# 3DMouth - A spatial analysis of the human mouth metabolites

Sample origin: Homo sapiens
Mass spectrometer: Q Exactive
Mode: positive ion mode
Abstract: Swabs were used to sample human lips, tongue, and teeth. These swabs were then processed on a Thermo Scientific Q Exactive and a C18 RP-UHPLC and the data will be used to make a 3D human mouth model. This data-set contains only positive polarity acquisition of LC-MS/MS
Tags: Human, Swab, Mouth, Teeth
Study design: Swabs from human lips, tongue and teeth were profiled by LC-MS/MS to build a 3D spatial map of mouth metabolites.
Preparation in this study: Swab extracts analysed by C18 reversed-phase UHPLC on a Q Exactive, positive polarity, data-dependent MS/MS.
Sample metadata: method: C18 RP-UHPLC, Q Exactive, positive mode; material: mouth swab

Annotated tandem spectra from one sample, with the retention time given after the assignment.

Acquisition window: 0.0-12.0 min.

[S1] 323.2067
85.065	20	C5H9O+
87.045	48	C4H7O2+
89.060	100	C4H9O2+
111.044	14	C6H7O2+
129.091	17	C7H13O2+
133.086	39
147.092	38
149.071	5
155.070	20
173.081	24	C8H13O4+
177.114	6	C8H17O4+
177.127	36	C12H17O+
178.133	6
217.107	38
[S2] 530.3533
87.045	8	C4H7O2+
87.082	1
89.060	18	C4H9O2+
103.076	100	C5H11O2+
104.079	5
113.061	1
117.091	7	C6H13O2+
129.093	3
133.086	10
147.104	27
148.107	2
173.120	1
177.112	3
530.353	9	precursor
[S3] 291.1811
83.086	16	C6H11+
100.112	94	C6H14N+
101.117	7
103.076	7	C5H11O2+
149.071	34	C8H9N2O+
175.051	5	C9H7N2O2+
192.052	4
192.077	100	C9H10N3O2+ (loss of C6H13N)
193.080	13
209.103	50	C9H13N4O2+ (loss of C6H10)
210.107	6
274.155	16	C15H20N3O2+ (loss of NH3)
275.163	3
291.182	29	precursor
[S4] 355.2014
95.086	2
123.081	67	C8H11O+
124.084	7
149.071	2
150.054	2
159.055	1
177.066	100	C9H9N2O2+
178.069	10
185.096	2
299.139	8	C17H19N2O3+ (loss of C4H8)
300.142	2
355.200	1	precursor
[S5] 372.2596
89.060	15	C4H9O2+
103.076	100	C5H11O2+
104.080	7
123.092	20
133.088	9
147.104	29
148.106	2
149.071	13
166.100	5
173.082	2
209.139	2
253.167	2
314.161	8
355.237	3
[S6] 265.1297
88.076	100	C4H10NO+
89.061	3
89.080	5
103.040	3
103.077	3
135.056	2
149.073	4
178.061	22	C8H8N3O2+ (loss of C4H9NO)
179.066	2
203.081	25	C11H11N2O2+ (loss of CH6N2O)
204.087	4
220.108	11	C11H14N3O2+ (loss of CH3NO)
248.107	3
265.134	4
[S7] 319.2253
95.086	5	C7H11+
109.102	6	C8H13+
147.117	6	C11H15+
149.135	5
173.135	5
191.143	15	C13H19O+
199.151	5
203.143	5	C14H19O+
255.211	13	C19H27+ (loss of CH2O2 + H2O)
259.169	5	C17H23O2+ (loss of C3H8O)
273.221	25	C19H29O+ (loss of CH2O2)
274.224	7
301.216	6	C20H29O2+ (loss of H2O)
319.226	100	precursor
[S8] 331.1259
111.045	1	C6H7O2+
123.093	1	C7H11N2+
137.012	1
149.071	3	C8H9N2O+
155.072	2
173.083	1	C8H13O4+
193.099	1
195.055	1
202.109	1	C9H16NO4+
207.116	4
208.119	1
214.061	1
232.073	2
331.126	100	precursor
[S9] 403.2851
103.076	8	C5H11O2+
117.055	44	C5H9O3+
135.117	29	C10H15+
145.049	34	C6H9O4+
149.071	10
159.065	14	C7H11O4+
163.148	10	C12H19+
171.138	8	C10H19O2+
177.164	26	C13H21+
189.164	22	C14H21+
259.242	28	C19H31+
260.246	7
269.226	20	C20H29+
403.284	100	precursor
[S10] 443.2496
87.045	27	C4H7O2+
89.060	100	C4H9O2+
99.045	8	C5H7O2+
103.039	34	C4H7O3+
103.077	59	C5H11O2+
117.055	29	C5H9O3+
123.093	11
131.072	9	C6H11O3+
133.088	57
147.103	14	C7H15O3+
149.072	4
161.083	10	C7H13O4+
177.115	12
205.109	8

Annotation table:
S1 (323.2067): Ion formula C15H31O7+; adduct and structure open. Another ion of the same compound would help confirm this. (p = 0.91). Eluted at 256 s.
S2 (530.3533): Ion formula C24H52NO11+; adduct and structure open. Likely class: Organooxygen compounds. (p = 0.98). Eluted at 237 s.
S3 (291.1811): C15H23N4O2+; most likely C15H22N4O2 as [M+H]+. No structure assigned. Likely class: Benzene and substituted derivatives. Eluted at 212 s.
S4 (355.2014): Ion formula C21H27N2O3+; adduct and structure open. Eluted at 345 s.
S5 (372.2596): Ion formula C16H38NO8+; adduct and structure open. Likely class: Organooxygen compounds. Eluted at 164 s.
S6 (265.1297): C12H17N4O3+; most likely C12H16N4O3 as [M+H]+. No structure assigned. (p = 0.87). Eluted at 109 s.
Structure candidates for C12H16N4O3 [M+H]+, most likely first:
NC(=O)Nc1cccc(NC(=O)N2CCOCC2)c1 (in silico) 0.10
NC(=O)Nc1ccc(NC(=O)N2CCOCC2)cc1 (in silico) 0.03
not listed 0.87
S7 (319.2253): Ion formula C20H31O3+; adduct and structure open. Likely class: Prenol lipids. Eluted at 356 s.
S8 (331.1259): Ion formula C15H20N2NaO5+; adduct and structure open. Another ion of the same compound would help confirm this. Eluted at 207 s.
S9 (403.2851): Ion formula C25H39O4+; adduct and structure open. Eluted at 480 s.
S10 (443.2496): C19H39O11+; most likely C19H38O11 as [M+H]+. No structure assigned. Likely class: Carboxylic acids and derivatives. Eluted at 156 s.
Structure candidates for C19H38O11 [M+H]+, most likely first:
O=C(O)CCOCCOCCOCCOCCOCCOCCOCCOCCO 0.18
COC(=O)COCCOCCOCCOCCOCCOCCOCCOCCO 0.04
not listed 0.78
